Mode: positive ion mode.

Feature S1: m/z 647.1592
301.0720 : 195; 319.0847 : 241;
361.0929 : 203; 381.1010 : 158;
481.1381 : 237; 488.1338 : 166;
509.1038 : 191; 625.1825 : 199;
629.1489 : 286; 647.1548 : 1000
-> The ion is C28H32NaO16+. Another ion of the same compound would help confirm this. Confidence 0.95. Eluted at 1.9 min.
Peaks:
  647.1548 C28H32NaO16+ (precursor)
  629.1489 C28H30NaO15+ loss of H2O
  319.0847 C9H19O12+
  301.0720 C16H13O6+

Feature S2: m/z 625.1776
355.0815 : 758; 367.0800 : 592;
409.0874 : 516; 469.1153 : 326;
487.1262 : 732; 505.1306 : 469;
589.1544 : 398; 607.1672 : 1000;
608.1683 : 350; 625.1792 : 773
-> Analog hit: 5,7-dihydroxy-3-(4-hydroxyphenyl)-6,8-bis[3,4,5-trihydroxy-6-(hydroxymethyl)oxan-2-yl]chromen-4-one | O=c1c(-c2ccc(O)cc2)coc2c(C3OC(CO)C(O)C(O)C3O)c(O)c(C3OC(CO)C(O)C(O)C3O)c(O)c12 | [M+H]+ | delta +30.0106 | +CH2O. That gives C28H32O16 ([M+H]+). The scaffold is a hypothesis. Eluted at 2.0 min.
Peaks:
  625.1792 C28H33O16+ (precursor)
  607.1672 C28H31O15+ loss of H2O
  589.1544 C28H29O14+ loss of 2 H2O
  505.1306 C24H25O12+ loss of C4H8O4
  469.1153 C17H25O15+ loss of C11H8O
  367.0800 C20H15O7+
  355.0815 C19H15O7+

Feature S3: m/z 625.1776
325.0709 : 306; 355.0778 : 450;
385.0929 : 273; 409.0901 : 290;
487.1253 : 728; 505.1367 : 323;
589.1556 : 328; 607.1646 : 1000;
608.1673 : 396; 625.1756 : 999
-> The ion is C28H33O16+. Confidence 1.00. Eluted at 2.0 min.
Peaks:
  625.1756 C28H33O16+ (precursor)
  607.1646 C28H31O15+ loss of H2O
  589.1556 C28H29O14+ loss of 2 H2O
  505.1367 C24H25O12+ loss of C4H8O4
  355.0778 C19H15O7+
  325.0709 C18H13O6+

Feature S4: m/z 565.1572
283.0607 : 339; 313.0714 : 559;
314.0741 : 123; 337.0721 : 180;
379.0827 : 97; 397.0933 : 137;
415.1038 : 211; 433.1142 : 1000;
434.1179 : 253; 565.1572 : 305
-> The ion is C26H29O14+. Class: Flavonoids. Confidence 1.00. Eluted at 2.2 min.
Peaks:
  565.1572 C26H29O14+ (precursor)
  433.1142 C21H21O10+ loss of C5H8O4
  379.0827 C14H19O12+ loss of C12H10O2
  313.0714 C17H13O6+
  283.0607 C16H11O5+

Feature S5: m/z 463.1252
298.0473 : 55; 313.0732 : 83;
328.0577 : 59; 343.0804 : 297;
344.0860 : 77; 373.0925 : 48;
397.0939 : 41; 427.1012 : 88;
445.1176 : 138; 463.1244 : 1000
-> The ion is C22H23O11+. Confidence 0.98. Eluted at 2.5 min.
Peaks:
  463.1244 C22H23O11+ (precursor)
  427.1012 C22H19O9+ loss of 2 H2O
  397.0939 C21H17O8+ loss of CH6O3
  373.0925 C19H17O8+ loss of C3H6O3
  343.0804 C18H15O7+ loss of C4H8O4
  313.0732 C10H17O11+ loss of C12H6

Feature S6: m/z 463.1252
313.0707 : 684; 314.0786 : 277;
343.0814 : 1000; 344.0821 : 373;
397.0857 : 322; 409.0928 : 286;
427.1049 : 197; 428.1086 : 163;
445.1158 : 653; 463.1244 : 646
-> The ion is C22H23O11+. Class: Flavonoids. Confidence 1.00. Eluted at 2.5 min.
Peaks:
  463.1244 C22H23O11+ (precursor)
  427.1049 C22H19O9+ loss of 2 H2O
  409.0928 C22H17O8+ loss of 3 H2O
  343.0814 C18H15O7+ loss of C4H8O4
  313.0707 C17H13O6+ loss of C5H10O5

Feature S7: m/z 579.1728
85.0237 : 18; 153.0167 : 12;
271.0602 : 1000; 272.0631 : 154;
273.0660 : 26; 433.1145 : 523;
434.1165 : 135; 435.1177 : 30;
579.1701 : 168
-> The ion is C27H31O14+. Confidence 1.00. Eluted at 2.6 min.
Peaks:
  579.1701 C27H31O14+ (precursor)
  433.1145 C21H21O10+ loss of C6H10O4
  271.0602 C15H11O5+

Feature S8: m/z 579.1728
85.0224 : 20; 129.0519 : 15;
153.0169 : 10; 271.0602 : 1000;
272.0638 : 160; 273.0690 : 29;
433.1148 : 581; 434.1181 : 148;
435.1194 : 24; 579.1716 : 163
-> The ion is C27H31O14+. Confidence 1.00. Eluted at 2.7 min.
Peaks:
  579.1716 C27H31O14+ (precursor)
  433.1148 C21H21O10+ loss of C6H10O4
  271.0602 C15H11O5+

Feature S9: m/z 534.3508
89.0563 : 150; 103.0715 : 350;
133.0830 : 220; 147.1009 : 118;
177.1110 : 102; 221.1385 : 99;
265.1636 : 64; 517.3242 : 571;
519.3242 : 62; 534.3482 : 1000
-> C23H52NO12+; most likely C23H48O12 as [M+NH4]+. No structure assigned. Class: Organooxygen compounds. Confidence 0.91. Eluted at 2.7 min.
Possible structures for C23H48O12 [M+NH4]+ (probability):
  COCCOCCOCCOCCOCCOCCOCCOCCOCCOCCOCCO, p=53%
  other, p=47%
Peaks:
  534.3482 C23H52NO12+ (precursor)
  517.3242 C23H49O12+ loss of NH3
  265.1636 C12H25O6+
  221.1385 C10H21O5+
  177.1110 C8H17O4+
  147.1009 C7H15O3+

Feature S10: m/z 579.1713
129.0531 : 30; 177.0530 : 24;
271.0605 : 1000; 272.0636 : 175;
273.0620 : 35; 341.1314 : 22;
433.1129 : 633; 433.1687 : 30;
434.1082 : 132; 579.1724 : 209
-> The ion is C27H31O14+. Confidence 1.00. Eluted at 2.7 min.
Peaks:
  579.1724 C27H31O14+ (precursor)
  433.1129 C21H21O10+ loss of C6H10O4
  271.0605 C15H11O5+

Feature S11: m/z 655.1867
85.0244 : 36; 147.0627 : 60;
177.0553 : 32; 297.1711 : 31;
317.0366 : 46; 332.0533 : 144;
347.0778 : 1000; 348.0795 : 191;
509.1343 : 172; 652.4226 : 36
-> The ion is C29H35O17+. Class: Flavonoids. Confidence 1.00. Eluted at 2.7 min.

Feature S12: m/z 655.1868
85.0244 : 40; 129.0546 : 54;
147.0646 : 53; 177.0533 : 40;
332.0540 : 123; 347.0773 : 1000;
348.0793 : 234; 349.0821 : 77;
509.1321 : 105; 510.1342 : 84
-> The ion is C29H35O17+. Class: Flavonoids. Confidence 1.00. Eluted at 2.7 min.
Peaks:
  177.0533 C10H9O3+
  147.0646 C6H11O4+
  129.0546 C6H9O3+

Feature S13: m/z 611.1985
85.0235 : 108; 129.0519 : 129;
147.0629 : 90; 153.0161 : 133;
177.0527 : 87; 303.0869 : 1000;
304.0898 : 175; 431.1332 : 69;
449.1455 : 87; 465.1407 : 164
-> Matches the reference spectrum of Hesperidin. Formula C28H34O15, ion [M+H]+, structure COc1ccc(C2CC(=O)c3c(O)cc(OC4OC(COC5OC(C)C(O)C(O)C5O)C(O)C(O)C4O)cc3O2)cc1O. Alternative with the same formula: 7-[(2-O-alpha-L-Rhamnopyranosyl-beta-D-glucopyranosyl)oxy]-4',5-dihydroxy-3'-methoxyflavanone (COc1cc(C2CC(=O)c3c(O)cc(OC4OC(CO)C(O)C(O)C4OC4OC(C)C(O)C(O)C4O)cc3O2)ccc1O). Eluted at 2.8 min.
Peaks:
  465.1407 C22H25O11+ loss of C6H10O4
  431.1332 C22H23O9+ loss of C6H12O6
  303.0869 C16H15O6+
  177.0527 C10H9O3+
  153.0161 C7H5O4+

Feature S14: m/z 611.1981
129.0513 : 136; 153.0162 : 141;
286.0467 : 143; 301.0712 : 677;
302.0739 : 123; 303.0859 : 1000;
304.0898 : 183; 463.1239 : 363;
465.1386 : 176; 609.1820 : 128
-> Level 3: C28H34O15 | [M+H]+ | Hesperidin or isomer | COc1ccc(C2CC(=O)c3c(O)cc(OC4OC(COC5OC(C)C(O)C(O)C5O)C(O)C(O)C4O)cc3O2)cc1O The spectrum does not separate it from Neohesperidin (COc1ccc(C2CC(=O)c3c(O)cc(OC4OC(CO)C(O)C(O)C4OC4OC(C)C(O)C(O)C4O)cc3O2)cc1O). Class: Phenylpropanoids and polyketides > Flavonoids. Eluted at 2.8 min.
Peaks:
  465.1386 C22H25O11+ loss of C6H10O4
  303.0859 C16H15O6+
  301.0712 C16H13O6+
  153.0162 C7H5O4+

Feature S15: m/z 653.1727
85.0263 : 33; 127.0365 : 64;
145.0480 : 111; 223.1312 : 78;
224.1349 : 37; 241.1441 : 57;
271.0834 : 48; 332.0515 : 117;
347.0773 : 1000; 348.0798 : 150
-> The ion is C29H33O17+. Confidence 1.00. Eluted at 3.0 min.
Peaks:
  241.1441 C13H21O4+
  223.1312 C13H19O3+
  145.0480 C6H9O4+

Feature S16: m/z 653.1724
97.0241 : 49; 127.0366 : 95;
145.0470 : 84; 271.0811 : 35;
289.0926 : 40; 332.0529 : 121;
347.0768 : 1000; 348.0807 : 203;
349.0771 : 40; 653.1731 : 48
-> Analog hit: Spinacetin 3-gentiobioside | COc1cc(-c2oc3cc(O)c(OC)c(O)c3c(=O)c2OC2OC(COC3OC(CO)C(O)C(O)C3O)C(O)C(O)C2O)ccc1O | [M+H]+ | delta -18.0106 | -H2O. That gives C29H33O17+. Treat the relationship as a lead only. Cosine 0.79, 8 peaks. Eluted at 3.0 min.
Peaks:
  653.1731 C29H33O17+ (precursor)
  347.0768 C17H15O8+

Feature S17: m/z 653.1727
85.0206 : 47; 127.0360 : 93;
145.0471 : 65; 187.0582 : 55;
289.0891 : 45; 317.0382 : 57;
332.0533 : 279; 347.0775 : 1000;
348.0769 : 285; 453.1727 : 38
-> C29H33O17+; most likely C29H32O17 as [M+H]+. No structure assigned. Confidence 0.93. Eluted at 3.0 min.
Possible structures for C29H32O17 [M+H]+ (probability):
  COc1cc(-c2oc3c(OC)c(O)cc(O)c3c(=O)c2OC2OC(COC(=O)CC(C)(O)CC(=O)O)C(O)C(O)C2O)ccc1O, p=29%
  COc1cc(-c2oc3cc(O)c(OC)c(O)c3c(=O)c2OC2OC(COC(=O)CC(C)(O)CC(=O)O)C(O)C(O)C2O)ccc1O (in silico), p=7%
  other, p=64%
Peaks:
  289.0891 C12H17O8+
  187.0582 C8H11O5+

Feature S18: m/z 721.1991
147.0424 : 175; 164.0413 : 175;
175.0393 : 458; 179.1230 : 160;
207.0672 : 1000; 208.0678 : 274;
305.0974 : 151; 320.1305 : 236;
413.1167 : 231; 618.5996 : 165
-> Unassigned. Eluted at 3.6 min.

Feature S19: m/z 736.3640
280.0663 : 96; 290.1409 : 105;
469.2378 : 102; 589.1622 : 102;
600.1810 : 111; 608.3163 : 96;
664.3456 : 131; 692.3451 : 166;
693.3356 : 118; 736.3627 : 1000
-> C35H51N7NaO9+; most likely C35H51N7O9 as [M+Na]+. No structure assigned. Another ion of the same compound would help confirm this. Confidence 0.91. Eluted at 3.6 min.

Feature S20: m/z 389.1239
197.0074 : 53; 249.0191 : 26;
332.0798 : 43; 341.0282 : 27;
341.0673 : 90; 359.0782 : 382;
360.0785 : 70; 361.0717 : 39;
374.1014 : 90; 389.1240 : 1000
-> C20H21O8+; most likely C20H20O8 as [M+H]+. No structure assigned. Class: Flavonoids. Confidence 0.96. Eluted at 4.4 min.
Possible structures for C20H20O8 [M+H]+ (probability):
  5-Demethylnobiletin, COc1ccc(-c2cc(=O)c3c(O)c(OC)c(OC)c(OC)c3o2)cc1OC, p=7%
  UNII-8YB4C23QVN, COc1ccc(-c2cc(=O)c3c(OC)c(OC)c(O)c(OC)c3o2)cc1OC, p=3%
  other, p=90%
Peaks:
  389.1240 C20H21O8+ (precursor)
  359.0782 C18H15O8+ loss of C2H6
  341.0673 C18H13O7+ loss of C2H8O
  197.0074 C8H5O6+ loss of C12H16O2

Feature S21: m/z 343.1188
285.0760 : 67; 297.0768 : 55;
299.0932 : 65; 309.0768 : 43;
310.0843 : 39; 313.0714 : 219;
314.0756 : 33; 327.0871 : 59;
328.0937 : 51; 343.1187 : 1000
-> Level 2: Scutellarein tetramethyl ether | C19H18O6 | [M+H]+ | COc1ccc(-c2cc(=O)c3c(OC)c(OC)c(OC)cc3o2)cc1 No standard was run, so an isomer is possible. Class: Phenylpropanoids and polyketides / Flavonoids. Eluted at 5.3 min.
Peaks:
  343.1187 C19H19O6+ (precursor)
  327.0871 C18H15O6+ loss of CH4
  313.0714 C17H13O6+ loss of C2H6
  309.0768 C18H13O5+ loss of CH6O
  299.0932 C17H15O5+ loss of C2H4O
  297.0768 C17H13O5+ loss of C2H6O
  285.0760 C16H13O5+ loss of C3H6O

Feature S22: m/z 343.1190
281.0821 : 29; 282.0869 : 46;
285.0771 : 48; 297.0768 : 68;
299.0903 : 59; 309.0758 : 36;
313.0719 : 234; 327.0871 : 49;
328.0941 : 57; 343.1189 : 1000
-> Neutral formula C19H18O6 ([M+H]+); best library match Scutellarein tetramethyl ether, SMILES COc1ccc(-c2cc(=O)c3c(OC)c(OC)c(OC)cc3o2)cc1. A positional isomer or stereoisomer could give the same spectrum. (Flavonoids). Eluted at 5.3 min.
Peaks:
  343.1189 C19H19O6+ (precursor)
  327.0871 C18H15O6+ loss of CH4
  313.0719 C17H13O6+ loss of C2H6
  309.0758 C18H13O5+ loss of CH6O
  299.0903 C17H15O5+ loss of C2H4O
  297.0768 C17H13O5+ loss of C2H6O
  285.0771 C16H13O5+ loss of C3H6O
  281.0821 C17H13O4+ loss of C2H6O2

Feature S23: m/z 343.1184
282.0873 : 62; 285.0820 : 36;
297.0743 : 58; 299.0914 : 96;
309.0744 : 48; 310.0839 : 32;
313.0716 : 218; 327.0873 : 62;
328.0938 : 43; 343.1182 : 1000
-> Tentative: Scutellarein tetramethyl ether (C19H18O6, [M+H]+), COc1ccc(-c2cc(=O)c3c(OC)c(OC)c(OC)cc3o2)cc1, or a close isomer. Class: Flavonoids. Eluted at 5.3 min.
Peaks:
  343.1182 C19H19O6+ (precursor)
  327.0873 C18H15O6+ loss of CH4
  313.0716 C17H13O6+ loss of C2H6
  309.0744 C18H13O5+ loss of CH6O
  299.0914 C17H15O5+ loss of C2H4O
  297.0743 C17H13O5+ loss of C2H6O

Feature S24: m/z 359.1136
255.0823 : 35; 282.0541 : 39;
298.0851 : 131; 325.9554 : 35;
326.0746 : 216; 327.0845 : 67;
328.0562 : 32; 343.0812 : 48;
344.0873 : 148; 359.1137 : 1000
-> C19H19O7+; most likely C19H18O7 as [M+H]+. No structure assigned. Class: Flavonoids. Confidence 0.90. Eluted at 5.6 min.
Possible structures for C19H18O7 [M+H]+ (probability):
  COc1cc(OC)c2c(=O)c(O)c(-c3ccc(OC)c(OC)c3)oc2c1, p=10%
  COc1ccc(-c2oc3cc(OC)c(OC)c(O)c3c(=O)c2C)cc1O, p=6%
  other, p=84%
Peaks:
  359.1137 C19H19O7+ (precursor)
  343.0812 C18H15O7+ loss of CH4
  327.0845 C18H15O6+ loss of CH4O

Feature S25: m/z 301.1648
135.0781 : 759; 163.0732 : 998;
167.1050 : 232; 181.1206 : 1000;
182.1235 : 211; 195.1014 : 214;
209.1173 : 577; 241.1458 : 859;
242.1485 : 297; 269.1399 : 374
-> The ion is C15H25O6+. Another ion of the same compound would help confirm this. Confidence 0.95. Eluted at 5.7 min.
Peaks:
  269.1399 C14H21O5+ loss of CH4O
  209.1173 C12H17O3+ loss of C3H8O3
  195.1014 C11H15O3+ loss of C4H10O3
  181.1206 C11H17O2+ loss of C4H8O4
  167.1050 C10H15O2+ loss of C5H10O4
  163.0732 C10H11O2+ loss of C5H14O4

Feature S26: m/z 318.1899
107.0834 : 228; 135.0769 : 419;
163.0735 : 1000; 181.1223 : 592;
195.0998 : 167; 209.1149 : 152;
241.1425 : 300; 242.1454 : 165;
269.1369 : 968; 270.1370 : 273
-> C15H28NO6+; most likely C15H24O6 as [M+NH4]+. No structure assigned. Confidence 0.93. Eluted at 5.8 min.
Peaks:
  269.1369 C14H21O5+ loss of CH7NO
  241.1425 C13H21O4+ loss of C2H7NO2
  209.1149 C12H17O3+ loss of C3H11NO3
  181.1223 C11H17O2+ loss of C4H11NO4
  163.0735 C10H11O2+ loss of C5H17NO4

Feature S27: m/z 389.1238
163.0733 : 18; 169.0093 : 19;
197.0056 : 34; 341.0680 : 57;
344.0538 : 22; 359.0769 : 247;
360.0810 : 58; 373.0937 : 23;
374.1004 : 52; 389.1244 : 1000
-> C20H20O8, [M+H]+: 5-Demethylnobiletin or an isomer (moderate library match). COc1ccc(-c2cc(=O)c3c(O)c(OC)c(OC)c(OC)c3o2)cc1OC. Belongs to Phenylpropanoids and polyketides / Flavonoids. Eluted at 6.0 min.
Peaks:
  389.1244 C20H21O8+ (precursor)
  373.0937 C19H17O8+ loss of CH4
  359.0769 C18H15O8+ loss of C2H6
  197.0056 C8H5O6+ loss of C12H16O2
  163.0733 C10H11O2+

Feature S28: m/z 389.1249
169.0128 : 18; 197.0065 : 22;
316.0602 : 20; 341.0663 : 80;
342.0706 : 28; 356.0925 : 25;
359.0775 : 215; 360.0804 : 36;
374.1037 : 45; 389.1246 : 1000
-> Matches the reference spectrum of 5-Demethylnobiletin. Formula C20H20O8, ion [M+H]+, structure COc1cc(-c2cc(=O)c3c(O)c(OC)c(OC)c(OC)c3o2)ccc1OC. Eluted at 6.0 min.
Peaks:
  389.1246 C20H21O8+ (precursor)
  359.0775 C18H15O8+ loss of C2H6
  341.0663 C18H13O7+ loss of C2H8O
  197.0065 C8H5O6+ loss of C12H16O2
  169.0128 C7H5O5+

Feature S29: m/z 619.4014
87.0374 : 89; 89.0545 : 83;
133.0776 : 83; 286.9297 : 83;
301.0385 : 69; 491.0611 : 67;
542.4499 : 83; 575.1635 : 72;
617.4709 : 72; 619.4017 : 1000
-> Not annotated. Eluted at 6.0 min.

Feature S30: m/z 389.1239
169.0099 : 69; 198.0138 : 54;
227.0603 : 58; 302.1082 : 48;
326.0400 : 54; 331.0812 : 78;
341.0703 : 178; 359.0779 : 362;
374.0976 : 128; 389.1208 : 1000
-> C20H21O8+; most likely C20H20O8 as [M+H]+. No structure assigned. Class: Flavonoids. Confidence 0.94. Eluted at 6.1 min.
Possible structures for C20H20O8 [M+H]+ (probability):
  5-Demethylnobiletin, COc1ccc(-c2cc(=O)c3c(O)c(OC)c(OC)c(OC)c3o2)cc1OC, p=22%
  UNII-8YB4C23QVN, COc1ccc(-c2cc(=O)c3c(OC)c(OC)c(O)c(OC)c3o2)cc1OC, p=5%
  other, p=73%
Peaks:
  389.1208 C20H21O8+ (precursor)
  359.0779 C18H15O8+ loss of C2H6
  331.0812 C17H15O7+ loss of C3H6O

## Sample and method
Species: Citrus sinensis
Mass spectrometer: maXis 4G
Material: leaf
Extract: ethanol (100%)
Title: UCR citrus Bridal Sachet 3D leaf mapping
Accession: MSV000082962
